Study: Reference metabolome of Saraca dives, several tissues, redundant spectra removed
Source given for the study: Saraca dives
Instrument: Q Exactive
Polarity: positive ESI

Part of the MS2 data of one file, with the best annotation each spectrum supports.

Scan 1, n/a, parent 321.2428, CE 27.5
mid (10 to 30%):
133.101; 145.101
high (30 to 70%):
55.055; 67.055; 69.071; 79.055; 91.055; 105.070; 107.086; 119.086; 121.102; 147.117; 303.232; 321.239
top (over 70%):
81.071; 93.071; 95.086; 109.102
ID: Composition C20H33O3+; not identified further. (p = 1.00).
Assigned peaks: 55.055 C4H7+; 67.055 C5H7+; 69.071 C5H9+; 79.055 C6H7+; 81.071 C6H9+; 91.055 C7H7+; 93.071 C7H9+; 95.086 C7H11+; 105.070 C8H9+; 107.086 C8H11+; 109.102 C8H13+; 119.086 C9H11+; 121.102 C9H13+; 133.101 C10H13+ loss of C10H20O3; 145.101 C11H13+ loss of C9H20O3; 147.117 C11H15+ loss of C9H18O3; 303.232 C20H31O2+ loss of H2O; 321.239 C20H33O3+ precursor

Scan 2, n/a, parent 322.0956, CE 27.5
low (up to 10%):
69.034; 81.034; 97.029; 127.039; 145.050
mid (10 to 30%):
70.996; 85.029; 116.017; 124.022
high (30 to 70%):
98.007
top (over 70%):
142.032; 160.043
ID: Likely formula C12H19NO7S ([M+H]+, ion C12H20NO7S+). (p = 0.94).
Assigned peaks: 69.034 C4H5O+; 70.996 C3H3S+; 81.034 C5H5O+; 85.029 C4H5O2+; 97.029 C5H5O2+; 98.007 C4H4NS+; 116.017 C4H6NOS+; 124.022 C6H6NS+ loss of C6H14O7; 127.039 C6H7O3+ loss of C6H13NO4S; 142.032 C6H8NOS+ loss of C6H12O6; 145.050 C6H9O4+ loss of C6H11NO3S; 160.043 C6H10NO2S+ loss of C6H10O5

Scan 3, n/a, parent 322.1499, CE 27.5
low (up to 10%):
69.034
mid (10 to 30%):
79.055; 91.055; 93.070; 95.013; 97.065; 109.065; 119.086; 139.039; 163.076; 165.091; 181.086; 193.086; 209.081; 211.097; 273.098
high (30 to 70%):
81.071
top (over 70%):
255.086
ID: Likely formula C13H20O8 ([M+NH4]+, ion C13H24NO8+). (p = 0.99).
Assigned peaks: 69.034 C4H5O+; 79.055 C6H7+; 81.071 C6H9+; 91.055 C7H7+; 93.070 C7H9+; 95.013 C5H3O2+; 97.065 C6H9O+; 109.065 C7H9O+; 119.086 C9H11+; 139.039 C7H7O3+ loss of C6H17NO5; 163.076 C10H11O2+ loss of C3H13NO6; 165.091 C10H13O2+ loss of C3H11NO6; 181.086 C10H13O3+ loss of C3H11NO5; 193.086 C11H13O3+ loss of C2H11NO5; 209.081 C11H13O4+ loss of C2H11NO4; 211.097 C11H15O4+ loss of C2H9NO4; 255.086 C12H15O6+ loss of CH9NO2; 273.098 C12H17O7+ loss of CH7NO

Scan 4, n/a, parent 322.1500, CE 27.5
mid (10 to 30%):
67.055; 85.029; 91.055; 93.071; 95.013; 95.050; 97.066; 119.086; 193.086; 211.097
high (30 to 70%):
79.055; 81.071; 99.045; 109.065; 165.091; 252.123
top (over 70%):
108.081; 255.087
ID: Composition C13H24NO8+; not identified further. (p = 0.99).
Assigned peaks: 67.055 C5H7+; 79.055 C6H7+; 81.071 C6H9+; 85.029 C4H5O2+; 91.055 C7H7+; 93.071 C7H9+; 95.013 C5H3O2+; 95.050 C6H7O+; 97.066 C6H9O+; 99.045 C5H7O2+; 109.065 C7H9O+; 119.086 C9H11+; 165.091 C10H13O2+ loss of C3H11NO6; 193.086 C11H13O3+ loss of C2H11NO5; 211.097 C11H15O4+ loss of C2H9NO4; 255.087 C12H15O6+ loss of CH9NO2

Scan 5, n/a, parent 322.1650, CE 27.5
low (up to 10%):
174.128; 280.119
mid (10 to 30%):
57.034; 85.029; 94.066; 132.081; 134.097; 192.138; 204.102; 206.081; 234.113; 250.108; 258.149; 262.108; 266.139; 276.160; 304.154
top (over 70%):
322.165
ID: Composition C17H24NO5+; not identified further. Class: Carboxylic acids and derivatives. (p = 0.99).
Assigned peaks: 57.034 C3H5O+; 85.029 C4H5O2+; 94.066 C6H8N+; 132.081 C9H10N+ loss of C8H14O5; 134.097 C9H12N+ loss of C8H12O5; 174.128 C12H16N+ loss of C5H8O5; 192.138 C12H18NO+ loss of C5H6O4; 204.102 C12H14NO2+ loss of C5H10O3; 206.081 C11H12NO3+ loss of C6H12O2; 234.113 C13H16NO3+ loss of C4H8O2; 250.108 C13H16NO4+ loss of C4H8O; 258.149 C16H20NO2+ loss of CH2O2 + H2O; 262.108 C14H16NO4+ loss of C3H8O; 266.139 C14H20NO4+ loss of C3H4O; 276.160 C16H22NO3+ loss of CH2O2; 280.119 C14H18NO5+ loss of C3H6; 304.154 C17H22NO4+ loss of H2O; 322.165 C17H24NO5+ precursor

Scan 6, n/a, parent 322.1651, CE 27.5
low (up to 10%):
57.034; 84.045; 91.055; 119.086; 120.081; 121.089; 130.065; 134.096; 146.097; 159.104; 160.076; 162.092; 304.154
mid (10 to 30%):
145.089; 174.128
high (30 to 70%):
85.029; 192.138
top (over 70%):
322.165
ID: Composition C17H24NO5+; not identified further. (p = 0.98).
Assigned peaks: 57.034 C3H5O+; 84.045 C4H6NO+; 85.029 C4H5O2+; 91.055 C7H7+; 119.086 C9H11+; 120.081 C8H10N+; 121.089 C8H11N+•; 130.065 C9H8N+ loss of C8H16O5; 134.096 C9H12N+ loss of C8H12O5; 145.089 C10H11N+•; 146.097 C10H12N+ loss of C7H12O5; 160.076 C10H10NO+ loss of C7H14O4; 162.092 C10H12NO+ loss of C7H12O4; 174.128 C12H16N+ loss of C5H8O5; 192.138 C12H18NO+ loss of C5H6O4; 304.154 C17H22NO4+ loss of H2O; 322.165 C17H24NO5+ precursor

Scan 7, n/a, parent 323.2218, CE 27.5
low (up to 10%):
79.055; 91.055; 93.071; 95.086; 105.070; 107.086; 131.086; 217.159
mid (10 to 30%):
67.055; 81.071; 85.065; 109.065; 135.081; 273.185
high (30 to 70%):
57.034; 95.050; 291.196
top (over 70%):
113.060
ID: Composition C19H31O4+; not identified further. (p = 0.99).
Assigned peaks: 57.034 C3H5O+; 67.055 C5H7+; 79.055 C6H7+; 81.071 C6H9+; 85.065 C5H9O+; 91.055 C7H7+; 93.071 C7H9+; 95.050 C6H7O+; 95.086 C7H11+; 105.070 C8H9+; 107.086 C8H11+; 109.065 C7H9O+; 113.060 C6H9O2+; 131.086 C10H11+ loss of C9H20O4; 135.081 C9H11O+ loss of C10H20O3; 217.159 C15H21O+ loss of C4H10O3; 273.185 C18H25O2+ loss of CH6O2; 291.196 C18H27O3+ loss of CH4O

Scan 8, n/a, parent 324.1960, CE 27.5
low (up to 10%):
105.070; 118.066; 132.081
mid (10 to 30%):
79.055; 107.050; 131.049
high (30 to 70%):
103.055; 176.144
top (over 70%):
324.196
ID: Composition C21H26NO2+; not identified further. (p = 0.99).
Assigned peaks: 79.055 C6H7+; 103.055 C8H7+; 105.070 C8H9+; 107.050 C7H7O+; 118.066 C8H8N+; 131.049 C9H7O+ loss of C12H19NO; 132.081 C9H10N+ loss of C12H16O2; 176.144 C12H18N+ loss of C9H8O2; 324.196 C21H26NO2+ precursor

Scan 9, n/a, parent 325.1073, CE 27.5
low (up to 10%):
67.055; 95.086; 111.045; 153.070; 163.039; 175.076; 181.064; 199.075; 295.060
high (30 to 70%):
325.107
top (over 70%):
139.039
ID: Composition C19H17O5+; not identified further. (p = 0.98).
Assigned peaks: 67.055 C5H7+; 95.086 C7H11+; 111.045 C6H7O2+; 139.039 C7H7O3+ loss of C12H10O2; 153.070 C12H9+ loss of C7H8O5; 163.039 C9H7O3+ loss of C10H10O2; 175.076 C11H11O2+ loss of C8H6O3; 181.064 C13H9O+ loss of C6H8O4; 199.075 C13H11O2+ loss of C6H6O3; 295.060 C17H11O5+ loss of C2H6; 325.107 C19H17O5+ precursor

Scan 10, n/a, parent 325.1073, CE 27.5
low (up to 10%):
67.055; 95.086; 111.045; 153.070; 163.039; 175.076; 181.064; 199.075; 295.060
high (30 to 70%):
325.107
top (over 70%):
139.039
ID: Composition C19H17O5+; not identified further. (p = 0.98).
Assigned peaks: 67.055 C5H7+; 95.086 C7H11+; 111.045 C6H7O2+; 139.039 C7H7O3+ loss of C12H10O2; 153.070 C12H9+ loss of C7H8O5; 163.039 C9H7O3+ loss of C10H10O2; 175.076 C11H11O2+ loss of C8H6O3; 181.064 C13H9O+ loss of C6H8O4; 199.075 C13H11O2+ loss of C6H6O3; 295.060 C17H11O5+ loss of C2H6; 325.107 C19H17O5+ precursor

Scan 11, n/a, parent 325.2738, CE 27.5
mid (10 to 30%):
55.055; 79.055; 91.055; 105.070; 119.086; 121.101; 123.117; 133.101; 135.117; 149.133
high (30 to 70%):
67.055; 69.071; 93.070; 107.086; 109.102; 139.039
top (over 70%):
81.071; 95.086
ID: Composition C20H37O3+; not identified further. (p = 0.99).
Assigned peaks: 55.055 C4H7+; 67.055 C5H7+; 69.071 C5H9+; 79.055 C6H7+; 81.071 C6H9+; 91.055 C7H7+; 93.070 C7H9+; 95.086 C7H11+; 105.070 C8H9+; 107.086 C8H11+; 109.102 C8H13+; 119.086 C9H11+; 121.101 C9H13+; 123.117 C9H15+; 133.101 C10H13+ loss of C10H24O3; 135.117 C10H15+ loss of C10H22O3; 149.133 C11H17+ loss of C9H20O3

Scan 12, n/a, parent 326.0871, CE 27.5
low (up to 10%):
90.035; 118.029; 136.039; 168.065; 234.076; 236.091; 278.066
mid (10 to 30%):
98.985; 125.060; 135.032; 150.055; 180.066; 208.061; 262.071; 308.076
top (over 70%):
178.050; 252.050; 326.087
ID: Likely formula C14H15NO8 ([M+H]+, ion C14H16NO8+). (p = 0.80).
Assigned peaks: 90.035 C6H4N+; 118.029 C7H4NO+; 125.060 C7H9O2+; 135.032 C7H5NO2+•; 136.039 C7H6NO2+ loss of C7H10O6; 150.055 C8H8NO2+ loss of C6H8O6; 168.065 C8H10NO3+ loss of C6H6O5; 178.050 C9H8NO3+ loss of C5H8O5; 180.066 C9H10NO3+ loss of C5H6O5; 208.061 C10H10NO4+ loss of C4H6O4; 234.076 C12H12NO4+ loss of C2H4O4; 252.050 C11H10NO6+ loss of C3H6O2; 262.071 C13H12NO5+ loss of CH2O2 + H2O; 278.066 C13H12NO6+ loss of CH4O2; 308.076 C14H14NO7+ loss of H2O; 326.087 C14H16NO8+ precursor

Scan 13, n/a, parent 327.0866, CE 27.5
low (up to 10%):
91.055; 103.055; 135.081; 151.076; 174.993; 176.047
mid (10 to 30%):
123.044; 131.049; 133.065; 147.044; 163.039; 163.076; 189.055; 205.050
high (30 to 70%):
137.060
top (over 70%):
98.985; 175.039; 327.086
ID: Composition C18H15O6+; not identified further. (p = 1.00).
Assigned peaks: 91.055 C7H7+; 103.055 C8H7+; 123.044 C7H7O2+; 131.049 C9H7O+ loss of C9H8O5; 133.065 C9H9O+ loss of C9H6O5; 137.060 C8H9O2+ loss of C10H6O4; 147.044 C9H7O2+ loss of C9H8O4; 163.039 C9H7O3+ loss of C9H8O3; 163.076 C10H11O2+ loss of C8H4O4; 175.039 C10H7O3+ loss of C8H8O3; 189.055 C11H9O3+ loss of C7H6O3; 205.050 C11H9O4+ loss of C7H6O2; 327.086 C18H15O6+ precursor

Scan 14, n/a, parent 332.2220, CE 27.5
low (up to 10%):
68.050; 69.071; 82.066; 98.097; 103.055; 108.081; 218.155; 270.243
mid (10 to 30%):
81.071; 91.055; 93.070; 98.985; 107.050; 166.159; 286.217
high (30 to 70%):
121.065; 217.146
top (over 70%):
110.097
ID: Composition C20H30NO3+; not identified further. (p = 1.00).
Assigned peaks: 68.050 C4H6N+; 69.071 C5H9+; 81.071 C6H9+; 82.066 C5H8N+; 91.055 C7H7+; 93.070 C7H9+; 98.097 C6H12N+; 103.055 C8H7+; 107.050 C7H7O+; 108.081 C7H10N+; 110.097 C7H12N+; 121.065 C8H9O+; 166.159 C11H20N+ loss of C9H10O3; 217.146 C14H19NO+•; 218.155 C14H20NO+ loss of C6H10O2; 286.217 C19H28NO+ loss of CH2O2

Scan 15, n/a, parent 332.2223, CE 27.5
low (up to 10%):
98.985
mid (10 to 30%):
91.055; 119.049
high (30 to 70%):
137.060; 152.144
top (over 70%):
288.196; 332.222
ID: Composition C20H30NO3+; not identified further. (p = 0.99).
Assigned peaks: 91.055 C7H7+; 119.049 C8H7O+; 137.060 C8H9O2+ loss of C12H21NO; 152.144 C10H18N+ loss of C10H12O3; 288.196 C18H26NO2+ loss of C2H4O; 332.222 C20H30NO3+ precursor

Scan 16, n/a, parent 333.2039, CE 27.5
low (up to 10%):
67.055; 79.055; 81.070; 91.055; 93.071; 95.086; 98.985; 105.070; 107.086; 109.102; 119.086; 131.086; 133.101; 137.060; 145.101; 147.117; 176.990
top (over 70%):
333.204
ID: Likely formula C18H30O4 ([M+Na]+, ion C18H30NaO4+). (p = 0.95).
Assigned peaks: 67.055 C5H7+; 79.055 C6H7+; 81.070 C6H9+; 91.055 C7H7+; 93.071 C7H9+; 95.086 C7H11+; 105.070 C8H9+; 107.086 C8H11+; 109.102 C8H13+; 119.086 C9H11+; 131.086 C10H11+; 133.101 C10H13+; 137.060 C8H9O2+ loss of C10H21NaO2; 145.101 C11H13+ loss of C7H17NaO4; 147.117 C11H15+ loss of C7H15NaO4; 333.204 C18H30NaO4+ precursor

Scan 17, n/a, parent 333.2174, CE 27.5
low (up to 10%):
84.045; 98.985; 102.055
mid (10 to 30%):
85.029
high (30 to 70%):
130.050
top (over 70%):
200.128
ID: Formula C19H28N2O3 ([M+H]+), rings plus double bonds: 7. No structure assigned.
Assigned peaks: 84.045 C4H6NO+; 85.029 C4H5O2+; 102.055 C4H8NO2+; 130.050 C5H8NO3+; 200.128 C10H18NO3+ loss of C9H11N

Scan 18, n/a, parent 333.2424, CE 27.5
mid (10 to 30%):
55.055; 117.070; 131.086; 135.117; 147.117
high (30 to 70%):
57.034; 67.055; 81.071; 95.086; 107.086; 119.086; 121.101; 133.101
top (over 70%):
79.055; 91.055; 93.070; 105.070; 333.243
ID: Composition C21H33O3+; not identified further. (p = 1.00).
Assigned peaks: 55.055 C4H7+; 57.034 C3H5O+; 67.055 C5H7+; 79.055 C6H7+; 81.071 C6H9+; 91.055 C7H7+; 93.070 C7H9+; 95.086 C7H11+; 105.070 C8H9+; 107.086 C8H11+; 117.070 C9H9+; 119.086 C9H11+; 121.101 C9H13+; 131.086 C10H11+; 133.101 C10H13+; 135.117 C10H15+ loss of C11H18O3; 147.117 C11H15+ loss of C10H18O3; 333.243 C21H33O3+ precursor

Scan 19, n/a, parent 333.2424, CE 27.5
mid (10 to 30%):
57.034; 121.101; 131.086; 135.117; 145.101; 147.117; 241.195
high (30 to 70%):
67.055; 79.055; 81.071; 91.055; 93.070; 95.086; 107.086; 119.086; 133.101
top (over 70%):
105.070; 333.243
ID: Composition C21H33O3+; not identified further. (p = 1.00).
Assigned peaks: 57.034 C3H5O+; 67.055 C5H7+; 79.055 C6H7+; 81.071 C6H9+; 91.055 C7H7+; 93.070 C7H9+; 95.086 C7H11+; 105.070 C8H9+; 107.086 C8H11+; 119.086 C9H11+; 121.101 C9H13+; 131.086 C10H11+; 133.101 C10H13+; 135.117 C10H15+ loss of C11H18O3; 145.101 C11H13+ loss of C10H20O3; 147.117 C11H15+ loss of C10H18O3; 241.195 C18H25+ loss of C3H8O3; 333.243 C21H33O3+ precursor

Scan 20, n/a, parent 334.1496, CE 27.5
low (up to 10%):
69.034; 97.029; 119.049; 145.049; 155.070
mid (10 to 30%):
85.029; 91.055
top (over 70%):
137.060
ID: Likely formula C14H20O8 ([M+NH4]+, ion C14H24NO8+). Class: Organooxygen compounds. (p = 0.99).
Ranked candidates for C14H20O8 [M+NH4]+: 2-Hydroxy-4-(2-hydroxyethyl)phenyl-beta-D-glucopyranoside, OCCc1ccc(OC2OC(CO)C(O)C(O)C2O)c(O)c1, p=20%; Cimidahurinine, OCCc1ccc(O)c(OC2OC(CO)C(O)C(O)C2O)c1, p=9%; not listed, p=71%
Assigned peaks: 69.034 C4H5O+; 85.029 C4H5O2+; 91.055 C7H7+; 97.029 C5H5O2+; 119.049 C8H7O+; 137.060 C8H9O2+ loss of C6H15NO6; 145.049 C6H9O4+ loss of C8H15NO4; 155.070 C8H11O3+ loss of C6H13NO5

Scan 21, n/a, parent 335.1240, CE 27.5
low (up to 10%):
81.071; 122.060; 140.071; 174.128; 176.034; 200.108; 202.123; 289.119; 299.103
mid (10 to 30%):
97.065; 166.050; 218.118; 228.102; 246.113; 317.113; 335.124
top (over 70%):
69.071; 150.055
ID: Composition C16H19N2O6+; not identified further. (p = 0.95).
Assigned peaks: 69.071 C5H9+; 81.071 C6H9+; 97.065 C6H9O+; 122.060 C7H8NO+; 140.071 C7H10NO2+ loss of C9H9NO4; 150.055 C8H8NO2+ loss of C8H11NO4; 166.050 C8H8NO3+ loss of C8H11NO3; 174.128 C12H16N+ loss of C4H3NO6; 176.034 C9H6NO3+ loss of C7H13NO3; 200.108 C13H14NO+ loss of C3H5NO5; 202.123 C13H16NO+ loss of C3H3NO5; 218.118 C13H16NO2+ loss of C3H3NO4; 228.102 C14H14NO2+ loss of C2H5NO4; 246.113 C14H16NO3+ loss of C2H3NO3; 289.119 C15H17N2O4+ loss of CH2O2; 299.103 C16H15N2O4+ loss of 2 H2O; 317.113 C16H17N2O5+ loss of H2O; 335.124 C16H19N2O6+ precursor

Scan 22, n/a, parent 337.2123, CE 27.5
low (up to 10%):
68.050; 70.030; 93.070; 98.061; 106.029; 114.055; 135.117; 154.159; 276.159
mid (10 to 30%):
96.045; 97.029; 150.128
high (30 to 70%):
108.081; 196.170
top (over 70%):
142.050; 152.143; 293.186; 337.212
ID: Likely formula C18H28N2O4 ([M+H]+, ion C18H29N2O4+). (p = 0.77).
Assigned peaks: 68.050 C4H6N+; 93.070 C7H9+; 96.045 C5H6NO+; 97.029 C5H5O2+; 98.061 C5H8NO+; 106.029 C6H4NO+; 108.081 C7H10N+; 114.055 C5H8NO2+; 135.117 C10H15+; 142.050 C6H8NO3+ loss of C12H21NO; 150.128 C10H16N+ loss of C8H13NO4; 152.143 C10H18N+ loss of C8H11NO4; 154.159 C10H20N+ loss of C8H9NO4; 196.170 C12H22NO+ loss of C6H7NO3; 276.159 C16H22NO3+ loss of C2H7NO; 293.186 C16H25N2O3+ loss of C2H4O; 337.212 C18H29N2O4+ precursor

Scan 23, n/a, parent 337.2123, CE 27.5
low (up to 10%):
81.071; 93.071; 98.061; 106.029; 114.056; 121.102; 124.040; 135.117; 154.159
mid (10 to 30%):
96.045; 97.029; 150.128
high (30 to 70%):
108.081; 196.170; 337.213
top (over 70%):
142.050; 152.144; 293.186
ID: Likely formula C18H28N2O4 ([M+H]+, ion C18H29N2O4+). (p = 0.77).
Assigned peaks: 81.071 C6H9+; 93.071 C7H9+; 96.045 C5H6NO+; 97.029 C5H5O2+; 98.061 C5H8NO+; 106.029 C6H4NO+; 108.081 C7H10N+; 114.056 C5H8NO2+; 121.102 C9H13+; 124.040 C6H6NO2+; 135.117 C10H15+; 142.050 C6H8NO3+ loss of C12H21NO; 150.128 C10H16N+ loss of C8H13NO4; 152.144 C10H18N+ loss of C8H11NO4; 154.159 C10H20N+ loss of C8H9NO4; 196.170 C12H22NO+ loss of C6H7NO3; 293.186 C16H25N2O3+ loss of C2H4O; 337.213 C18H29N2O4+ precursor

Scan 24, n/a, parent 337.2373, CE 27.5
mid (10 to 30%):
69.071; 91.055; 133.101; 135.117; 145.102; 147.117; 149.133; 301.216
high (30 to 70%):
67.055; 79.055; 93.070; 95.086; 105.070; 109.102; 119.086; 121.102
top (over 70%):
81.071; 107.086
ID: Likely formula C20H32O4 ([M+H]+, ion C20H33O4+). (p = 0.79).
Assigned peaks: 67.055 C5H7+; 69.071 C5H9+; 79.055 C6H7+; 81.071 C6H9+; 91.055 C7H7+; 93.070 C7H9+; 95.086 C7H11+; 105.070 C8H9+; 107.086 C8H11+; 109.102 C8H13+; 119.086 C9H11+; 121.102 C9H13+; 133.101 C10H13+; 135.117 C10H15+; 145.102 C11H13+ loss of C9H20O4; 147.117 C11H15+ loss of C9H18O4; 149.133 C11H17+ loss of C9H16O4; 301.216 C20H29O2+ loss of 2 H2O

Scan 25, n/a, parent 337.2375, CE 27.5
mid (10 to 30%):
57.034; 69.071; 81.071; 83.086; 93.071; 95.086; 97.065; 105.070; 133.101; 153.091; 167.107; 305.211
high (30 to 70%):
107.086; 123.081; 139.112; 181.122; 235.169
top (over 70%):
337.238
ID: Composition C20H33O4+; not identified further. (p = 1.00).
Assigned peaks: 57.034 C3H5O+; 69.071 C5H9+; 81.071 C6H9+; 83.086 C6H11+; 93.071 C7H9+; 95.086 C7H11+; 97.065 C6H9O+; 105.070 C8H9+; 107.086 C8H11+; 123.081 C8H11O+; 133.101 C10H13+; 139.112 C9H15O+ loss of C11H18O3; 153.091 C9H13O2+ loss of C11H20O2; 167.107 C10H15O2+ loss of C10H18O2; 181.122 C11H17O2+ loss of C9H16O2; 235.169 C15H23O2+ loss of C5H10O2; 305.211 C19H29O3+ loss of CH4O; 337.238 C20H33O4+ precursor

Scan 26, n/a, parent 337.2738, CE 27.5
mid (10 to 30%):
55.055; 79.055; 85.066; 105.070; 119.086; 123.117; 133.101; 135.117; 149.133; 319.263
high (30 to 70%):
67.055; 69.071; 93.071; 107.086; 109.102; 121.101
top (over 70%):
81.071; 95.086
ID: Composition C21H37O3+; not identified further. (p = 0.99).
Assigned peaks: 55.055 C4H7+; 67.055 C5H7+; 69.071 C5H9+; 79.055 C6H7+; 81.071 C6H9+; 85.066 C5H9O+; 93.071 C7H9+; 95.086 C7H11+; 105.070 C8H9+; 107.086 C8H11+; 109.102 C8H13+; 119.086 C9H11+; 121.101 C9H13+; 123.117 C9H15+; 133.101 C10H13+; 135.117 C10H15+; 149.133 C11H17+ loss of C10H20O3; 319.263 C21H35O2+ loss of H2O

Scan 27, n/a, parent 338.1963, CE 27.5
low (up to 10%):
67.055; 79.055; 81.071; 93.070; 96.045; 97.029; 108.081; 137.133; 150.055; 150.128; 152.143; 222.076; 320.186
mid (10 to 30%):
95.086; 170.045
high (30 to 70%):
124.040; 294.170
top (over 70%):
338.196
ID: Likely formula C18H27NO5 ([M+H]+, ion C18H28NO5+). (p = 0.72).
Assigned peaks: 67.055 C5H7+; 79.055 C6H7+; 81.071 C6H9+; 93.070 C7H9+; 95.086 C7H11+; 96.045 C5H6NO+; 97.029 C5H5O2+; 108.081 C7H10N+; 124.040 C6H6NO2+; 137.133 C10H17+; 150.055 C8H8NO2+ loss of C10H20O3; 150.128 C10H16N+ loss of C8H12O5; 152.143 C10H18N+ loss of C8H10O5; 170.045 C7H8NO4+ loss of C11H20O; 222.076 C11H12NO4+ loss of C7H16O; 294.170 C16H24NO4+ loss of C2H4O; 320.186 C18H26NO4+ loss of H2O; 338.196 C18H28NO5+ precursor

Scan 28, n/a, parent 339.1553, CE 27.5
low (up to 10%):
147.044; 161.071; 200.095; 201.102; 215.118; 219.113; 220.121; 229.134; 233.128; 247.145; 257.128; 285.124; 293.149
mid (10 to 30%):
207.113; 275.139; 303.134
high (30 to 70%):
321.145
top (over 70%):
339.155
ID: Composition C16H23N2O6+; not identified further. (p = 0.99).
Assigned peaks: 147.044 C9H7O2+ loss of C7H16N2O4; 161.071 C9H9N2O+ loss of C7H14O5; 201.102 C12H13N2O+ loss of C4H10O5; 207.113 C11H15N2O2+ loss of C5H8O4; 215.118 C13H15N2O+ loss of C3H8O5; 219.113 C12H15N2O2+ loss of C4H8O4; 229.134 C14H17N2O+ loss of C2H6O5; 233.128 C13H17N2O2+ loss of C3H6O4; 247.145 C14H19N2O2+ loss of C2H4O4; 257.128 C15H17N2O2+ loss of CH6O4; 275.139 C15H19N2O3+ loss of CH2O2 + H2O; 285.124 C16H17N2O3+ loss of 3 H2O; 293.149 C15H21N2O4+ loss of CH2O2; 303.134 C16H19N2O4+ loss of 2 H2O; 321.145 C16H21N2O5+ loss of H2O; 339.155 C16H23N2O6+ precursor

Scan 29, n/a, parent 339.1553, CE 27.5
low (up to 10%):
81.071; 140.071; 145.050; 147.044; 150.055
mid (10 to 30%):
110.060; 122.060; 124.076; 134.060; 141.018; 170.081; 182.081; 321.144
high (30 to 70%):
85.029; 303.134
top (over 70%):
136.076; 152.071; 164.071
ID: Composition C16H23N2O6+; not identified further. (p = 0.93).
Assigned peaks: 81.071 C6H9+; 85.029 C4H5O2+; 110.060 C6H8NO+; 122.060 C7H8NO+; 124.076 C7H10NO+; 134.060 C8H8NO+; 136.076 C8H10NO+; 140.071 C7H10NO2+ loss of C9H13NO4; 141.018 C6H5O4+ loss of C10H18N2O2; 145.050 C6H9O4+ loss of C10H14N2O2; 147.044 C9H7O2+ loss of C7H16N2O4; 150.055 C8H8NO2+ loss of C8H15NO4; 152.071 C8H10NO2+ loss of C8H13NO4; 164.071 C9H10NO2+ loss of C7H13NO4; 170.081 C8H12NO3+ loss of C8H11NO3; 182.081 C9H12NO3+ loss of C7H11NO3; 303.134 C16H19N2O4+ loss of 2 H2O; 321.144 C16H21N2O5+ loss of H2O
